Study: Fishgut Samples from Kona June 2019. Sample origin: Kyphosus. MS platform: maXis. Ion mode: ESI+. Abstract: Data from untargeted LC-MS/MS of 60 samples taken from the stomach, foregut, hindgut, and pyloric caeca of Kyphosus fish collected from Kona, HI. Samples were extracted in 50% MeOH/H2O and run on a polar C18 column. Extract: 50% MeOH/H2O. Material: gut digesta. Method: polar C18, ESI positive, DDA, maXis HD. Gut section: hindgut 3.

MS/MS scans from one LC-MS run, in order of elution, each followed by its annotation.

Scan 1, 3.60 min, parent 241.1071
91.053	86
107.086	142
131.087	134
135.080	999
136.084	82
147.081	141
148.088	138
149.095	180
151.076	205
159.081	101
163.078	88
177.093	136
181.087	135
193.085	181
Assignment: Ion C12H17O5+, likely [M+H]+ of C12H16O5; structure open.
Ranked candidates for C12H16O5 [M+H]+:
3,4-dimethyl-5-carboxyethyl-2-furanpropanoic acid, Cc1c(CCC(=O)O)oc(CCC(=O)O)c1C: 0.26
3-methyl-5-carboxypropyl-2-furanpropanoic acid, Cc1cc(CCCC(=O)O)oc1CCC(=O)O: 0.05
something else: 0.69
Peaks:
181.087 C10H13O3+ loss of C2H4O2
159.081 C11H11O+ loss of CH6O4
151.076 C9H11O2+ loss of C3H6O3
149.095 C10H13O+ loss of C2H4O4
148.088 C10H12O+•
147.081 C10H11O+ loss of C2H6O4
135.080 C9H11O+
107.086 C8H11+
91.053 C7H7+

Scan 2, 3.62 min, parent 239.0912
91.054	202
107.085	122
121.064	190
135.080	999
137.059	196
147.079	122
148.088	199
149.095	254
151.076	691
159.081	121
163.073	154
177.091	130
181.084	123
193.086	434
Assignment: Ion C12H15O5+, likely [M+H]+ of C12H14O5; structure open.
Peaks:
193.086 C11H13O3+ loss of CH2O2
177.091 C11H13O2+ loss of CH2O3
159.081 C11H11O+ loss of CH4O4
151.076 C9H11O2+ loss of C3H4O3
149.095 C10H13O+ loss of C2H2O4
148.088 C10H12O+•
137.059 C8H9O2+
135.080 C9H11O+
121.064 C8H9O+
107.085 C8H11+
91.054 C7H7+

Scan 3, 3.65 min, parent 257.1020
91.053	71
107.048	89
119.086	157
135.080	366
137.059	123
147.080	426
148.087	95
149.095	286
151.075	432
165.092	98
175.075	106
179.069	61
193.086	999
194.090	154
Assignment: Ion C12H17O6+, likely [M+H]+ of C12H16O6; structure open.
Ranked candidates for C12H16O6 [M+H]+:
Paralactonic acid D, CC1C=C(CCC(=O)O)C(=O)OC1CCC(=O)O: 0.07
CC1(C)CC(=O)C(C(CC(=O)O)C(=O)O)=C(O)C1: 0.04
something else: 0.89
Peaks:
193.086 C11H13O3+ loss of CH2O2 + H2O
175.075 C11H11O2+ loss of CH6O4
165.092 C10H13O2+ loss of C2H4O4
151.075 C9H11O2+
149.095 C10H13O+
147.080 C10H11O+
137.059 C8H9O2+
135.080 C9H11O+
119.086 C9H11+
107.048 C7H7O+

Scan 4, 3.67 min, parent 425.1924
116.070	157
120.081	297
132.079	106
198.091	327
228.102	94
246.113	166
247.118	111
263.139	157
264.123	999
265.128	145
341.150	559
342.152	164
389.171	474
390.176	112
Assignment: Ion C20H29N2O8+, likely [M+H]+ of C20H28N2O8; structure open. Class: Carboxylic acids and derivatives.
Ranked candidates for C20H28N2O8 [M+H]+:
O=C(CNC(Cc1ccccc1)C(=O)N1CCCC1C(=O)O)C(O)C(O)C(O)CO (in silico): 0.19
O=C(O)C1CCCN1C(=O)C(Cc1ccccc1)NCC1(O)OC(CO)C(O)C1O (in silico): 0.04
something else: 0.77
Peaks:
389.171 C20H25N2O6+ loss of 2 H2O
341.150 C19H21N2O4+ loss of CH8O4
264.123 C14H18NO4+
263.139 C14H19N2O3+
247.118 C11H19O6+
246.113 C14H16NO3+
228.102 C14H14NO2+
198.091 C13H12NO+
120.081 C8H10N+
116.070 C5H10NO2+

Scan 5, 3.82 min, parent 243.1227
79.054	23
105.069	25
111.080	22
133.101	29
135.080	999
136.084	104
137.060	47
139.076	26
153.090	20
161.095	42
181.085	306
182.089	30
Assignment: Ion formula C12H19O5+; adduct and structure open. This ion alone may not settle the call.
Peaks:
181.085 C10H13O3+ loss of C2H6O2
161.095 C11H13O+ loss of CH6O4
137.060 C8H9O2+
135.080 C9H11O+

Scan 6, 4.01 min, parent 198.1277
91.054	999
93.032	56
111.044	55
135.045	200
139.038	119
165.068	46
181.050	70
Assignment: Ion formula C14H16N+; adduct and structure open. Class: Benzene and substituted derivatives.
Peaks:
91.054 C7H7+

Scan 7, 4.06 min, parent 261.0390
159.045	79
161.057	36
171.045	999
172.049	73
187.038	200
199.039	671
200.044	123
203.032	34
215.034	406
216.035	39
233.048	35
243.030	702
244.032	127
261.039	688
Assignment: Ion C13H9O6+, likely [M+H]+ of C13H8O6; structure open.
Ranked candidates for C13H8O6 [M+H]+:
Urolithin D, O=c1oc2c(O)c(O)ccc2c2cc(O)c(O)cc12: 0.36
6-(2-carboxyethenyl)-4-oxochromene-2-carboxylic acid, O=C(O)C=Cc1ccc2oc(C(=O)O)cc(=O)c2c1: 0.03
something else: 0.61
Peaks:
261.039 C13H9O6+ (precursor)
215.034 C12H7O4+ loss of CH2O2
199.039 C12H7O3+ loss of CH2O3
187.038 C11H7O3+ loss of C2H2O3
171.045 C11H7O2+ loss of C2H2O4

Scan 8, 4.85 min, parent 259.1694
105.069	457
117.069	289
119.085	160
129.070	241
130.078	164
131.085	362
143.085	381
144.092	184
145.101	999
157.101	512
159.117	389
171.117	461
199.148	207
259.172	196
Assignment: Ion formula C17H23O2+; adduct and structure open.
Peaks:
259.172 C17H23O2+ (precursor)
199.148 C15H19+ loss of C2H4O2
171.117 C13H15+ loss of C4H8O2
159.117 C12H15+
157.101 C12H13+
145.101 C11H13+
143.085 C11H11+
131.085 C10H11+
130.078 C10H10+•
129.070 C10H9+
119.085 C9H11+
117.069 C9H9+
105.069 C8H9+
